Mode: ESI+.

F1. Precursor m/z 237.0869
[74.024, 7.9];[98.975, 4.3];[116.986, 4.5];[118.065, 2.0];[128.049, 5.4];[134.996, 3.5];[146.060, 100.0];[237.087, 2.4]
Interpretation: The ion is C11H13N2O4+. Estimated probability 0.99. Energy setting: 27.5.
Ranked candidates for C11H12N2O4 [M+H]+: 34% 3-(3-hydroxy-2-oxo-2,3-dihydro-1H-indol-3-yl)-alanine, NC(CC1(O)C(=O)Nc2ccccc21)C(=O)O; 6% O=C(O)C(Cc1c[nH]c2ccc(O)cc12)NO; 4% Formylkynurenine, NC(CC(=O)c1ccccc1NC=O)C(=O)O; 56% none of these
Peaks: 74.024 = C2H4NO2+; 128.049 = C9H6N+; 146.060 = C9H8NO+ loss of C2H5NO3; 237.087 = precursor

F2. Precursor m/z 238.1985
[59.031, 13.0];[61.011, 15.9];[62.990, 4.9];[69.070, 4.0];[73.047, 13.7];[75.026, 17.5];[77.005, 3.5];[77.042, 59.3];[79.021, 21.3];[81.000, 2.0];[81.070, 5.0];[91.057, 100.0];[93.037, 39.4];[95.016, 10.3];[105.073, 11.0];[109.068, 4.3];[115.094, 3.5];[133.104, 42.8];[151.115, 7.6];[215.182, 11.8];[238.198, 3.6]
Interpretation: Unassigned. Energy setting: 27.5.

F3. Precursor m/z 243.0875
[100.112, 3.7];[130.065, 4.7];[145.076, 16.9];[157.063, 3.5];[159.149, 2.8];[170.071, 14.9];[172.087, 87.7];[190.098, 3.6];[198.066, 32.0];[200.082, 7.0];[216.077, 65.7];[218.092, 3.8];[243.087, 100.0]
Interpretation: [M+H]+, C12H10N4O2, c1(C)cc2nc3c(=O)[nH]c(=O)[nH]c3nc2cc1C, lumichrome [level 2]. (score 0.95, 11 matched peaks). Energy setting: 27.5.
Peaks: 130.065 = C9H8N+; 145.076 = C9H9N2+ loss of C3H2N2O2; 170.071 = C10H8N3+ loss of C2H3NO2; 172.087 = C10H10N3+ loss of C2HNO2; 198.066 = C11H8N3O+ loss of CH3NO; 200.082 = C11H10N3O+ loss of HNCO; 216.077 = C11H10N3O2+ loss of HCN; 243.087 = precursor

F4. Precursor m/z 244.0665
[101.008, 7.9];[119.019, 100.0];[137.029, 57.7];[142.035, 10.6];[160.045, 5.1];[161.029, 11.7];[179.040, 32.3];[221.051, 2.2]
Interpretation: Unassigned. Energy setting: 27.5.

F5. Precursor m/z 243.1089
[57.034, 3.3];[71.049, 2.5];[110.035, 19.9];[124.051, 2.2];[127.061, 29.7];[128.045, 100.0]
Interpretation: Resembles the [M+H]+ spectrum of Acadesine (N=C(O)c1ncn(C2OC(CO)C(O)C2O)c1N, m/z 259.1037); the precursor differs by -O. That gives C9H14N4O4 ([M+H]+). The scaffold is a hypothesis. Energy setting: 27.5.
Peaks: 57.034 = C3H5O+; 110.035 = C4H4N3O+; 124.051 = C5H6N3O+; 127.061 = C4H7N4O+; 128.045 = C4H6N3O2+

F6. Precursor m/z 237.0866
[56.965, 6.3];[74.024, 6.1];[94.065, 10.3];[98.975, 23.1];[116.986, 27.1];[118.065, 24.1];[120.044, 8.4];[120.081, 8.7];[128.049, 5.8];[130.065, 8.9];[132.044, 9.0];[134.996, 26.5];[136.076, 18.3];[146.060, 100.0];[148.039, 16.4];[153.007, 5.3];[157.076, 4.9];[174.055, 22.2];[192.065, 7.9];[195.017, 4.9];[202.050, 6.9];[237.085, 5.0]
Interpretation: Tentative: Formylkynurenine (C11H12N2O4, [M+H]+), NC(CC(=O)c1ccccc1NC=O)C(=O)O, or a close isomer. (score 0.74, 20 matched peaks). Energy setting: 27.5.
Peaks: 74.024 = C2H4NO2+; 94.065 = C6H8N+; 118.065 = C8H8N+; 120.044 = C7H6NO+; 130.065 = C9H8N+; 132.044 = C8H6NO+; 136.076 = C8H10NO+; 146.060 = C9H8NO+ loss of C2H5NO3; 148.039 = C8H6NO2+ loss of C3H7NO2; 174.055 = C10H8NO2+ loss of CH5NO2; 192.065 = C10H10NO3+ loss of CH3NO; 202.050 = C11H8NO3+ loss of H2O + NH3; 237.085 = precursor

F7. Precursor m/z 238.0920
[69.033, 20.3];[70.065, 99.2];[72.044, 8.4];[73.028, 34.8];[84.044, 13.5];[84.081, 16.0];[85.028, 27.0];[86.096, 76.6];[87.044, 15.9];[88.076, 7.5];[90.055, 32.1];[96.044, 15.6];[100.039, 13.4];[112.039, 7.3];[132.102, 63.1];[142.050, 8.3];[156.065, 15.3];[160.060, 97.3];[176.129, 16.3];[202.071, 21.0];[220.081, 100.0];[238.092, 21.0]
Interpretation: C8H16NO7+; most likely C8H15NO7 as [M+H]+. No structure assigned. Estimated probability 0.95. Energy setting: 27.5.
Ranked candidates for C8H15NO7 [M+H]+: 14% CC(NC(=O)C(O)C(O)C(O)CO)C(=O)O (in silico); 12% N-acetyl-glucosaminic acid, CC(=O)NC(C(=O)O)C(O)C(O)C(O)CO; 4% N-acetyl-2,3,4,5,6-pentahydroxyhexanamide, CC(=O)NC(=O)C(O)C(O)C(O)C(O)CO; 4% acetyl (2R,3R,4S)-2-amino-3,4,5,6-tetrahydroxyhexanoate, CC(=O)OC(=O)C(N)C(O)C(O)C(O)CO; 3% N-acetyl-glucoseamine, CC(=O)NC1(O)OC(CO)C(O)C(O)C1O; 63% none of these
Peaks: 69.033 = C4H5O+; 70.065 = C4H8N+; 72.044 = C3H6NO+; 73.028 = C3H5O2+; 84.044 = C4H6NO+; 84.081 = C5H10N+; 85.028 = C4H5O2+; 86.096 = C5H12N+; 87.044 = C4H7O2+; 88.076 = C4H10NO+; 90.055 = C3H8NO2+; 96.044 = C5H6NO+; 100.039 = C4H6NO2+; 112.039 = C5H6NO2+; 132.102 = C6H14NO2+; 142.050 = C6H8NO3+ loss of C2H8O4; 156.065 = C7H10NO3+ loss of CH6O4; 160.060 = C6H10NO4+ loss of C2H6O3; 202.071 = C8H12NO5+ loss of 2 H2O; 220.081 = C8H14NO6+ loss of H2O; 238.092 = precursor

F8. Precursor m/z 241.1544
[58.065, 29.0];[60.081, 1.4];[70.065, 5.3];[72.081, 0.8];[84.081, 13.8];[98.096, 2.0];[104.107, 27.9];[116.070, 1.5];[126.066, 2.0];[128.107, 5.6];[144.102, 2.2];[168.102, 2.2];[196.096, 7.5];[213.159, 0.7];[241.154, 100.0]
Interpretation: The ion is C12H21N2O3+. Estimated probability 0.93. Energy setting: 27.5.
Peaks: 58.065 = C3H8N+; 60.081 = C3H10N+; 70.065 = C4H8N+; 84.081 = C5H10N+; 98.096 = C6H12N+; 104.107 = C5H14NO+; 116.070 = C5H10NO2+; 128.107 = C7H14NO+; 144.102 = C7H14NO2+ loss of C5H7NO; 168.102 = C9H14NO2+ loss of C3H7NO; 196.096 = C10H14NO3+ loss of C2H7N; 241.154 = precursor

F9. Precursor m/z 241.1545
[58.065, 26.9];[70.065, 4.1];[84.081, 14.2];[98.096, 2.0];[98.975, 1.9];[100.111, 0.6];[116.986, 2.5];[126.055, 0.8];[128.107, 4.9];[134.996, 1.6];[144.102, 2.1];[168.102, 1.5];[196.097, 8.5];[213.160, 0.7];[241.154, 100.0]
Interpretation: The ion is C12H21N2O3+. Estimated probability 1.00. Energy setting: 27.5.
Ranked candidates: 30% N,N-dimethyl-prolyl-proline, C[N+]1(C)CCCC1C(=O)N1CCCC1C(=O)O as [M]+; 3% CN(C)CCC=CC(=O)N1CCCC1C(=O)O as [M+H]+ (in silico); 67% none of these
Peaks: 58.065 = C3H8N+; 70.065 = C4H8N+; 84.081 = C5H10N+; 98.096 = C6H12N+; 128.107 = C7H14NO+; 144.102 = C7H14NO2+ loss of C5H7NO; 168.102 = C9H14NO2+ loss of C3H7NO; 196.097 = C10H14NO3+ loss of C2H7N; 241.154 = precursor

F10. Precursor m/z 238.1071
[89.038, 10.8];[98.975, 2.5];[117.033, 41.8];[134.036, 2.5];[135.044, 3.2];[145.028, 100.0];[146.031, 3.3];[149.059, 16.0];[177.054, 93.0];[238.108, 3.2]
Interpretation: The ion is C12H16NO4+. Estimated probability 1.00. Energy setting: 27.5.
Peaks: 89.038 = C7H5+; 117.033 = C8H5O+; 145.028 = C9H5O2+ loss of C3H11NO2; 149.059 = C9H9O2+ loss of C3H7NO2; 177.054 = C10H9O3+ loss of C2H7NO; 238.108 = precursor

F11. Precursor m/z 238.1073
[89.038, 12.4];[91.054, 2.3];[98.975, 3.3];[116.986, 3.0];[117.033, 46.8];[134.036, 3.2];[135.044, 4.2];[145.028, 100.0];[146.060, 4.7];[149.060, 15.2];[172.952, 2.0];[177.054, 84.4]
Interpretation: The ion is C12H16NO4+. Estimated probability 1.00. Energy setting: 27.5.
Peaks: 89.038 = C7H5+; 117.033 = C8H5O+; 135.044 = C8H7O2+; 145.028 = C9H5O2+ loss of C3H11NO2; 146.060 = C9H8NO+ loss of C3H8O3; 149.060 = C9H9O2+ loss of C3H7NO2; 177.054 = C10H9O3+ loss of C2H7NO

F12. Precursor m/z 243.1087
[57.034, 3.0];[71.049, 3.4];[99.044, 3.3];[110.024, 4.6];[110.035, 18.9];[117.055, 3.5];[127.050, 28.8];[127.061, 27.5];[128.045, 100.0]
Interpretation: The ion is C9H15N4O4+. Estimated probability 1.00. Energy setting: 27.5.
Peaks: 110.024 = C5H4NO2+; 110.035 = C4H4N3O+; 127.050 = C5H7N2O2+; 127.061 = C4H7N4O+; 128.045 = C4H6N3O2+

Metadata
Source given for the study: Zea mays
MS platform: Q Exactive
Study: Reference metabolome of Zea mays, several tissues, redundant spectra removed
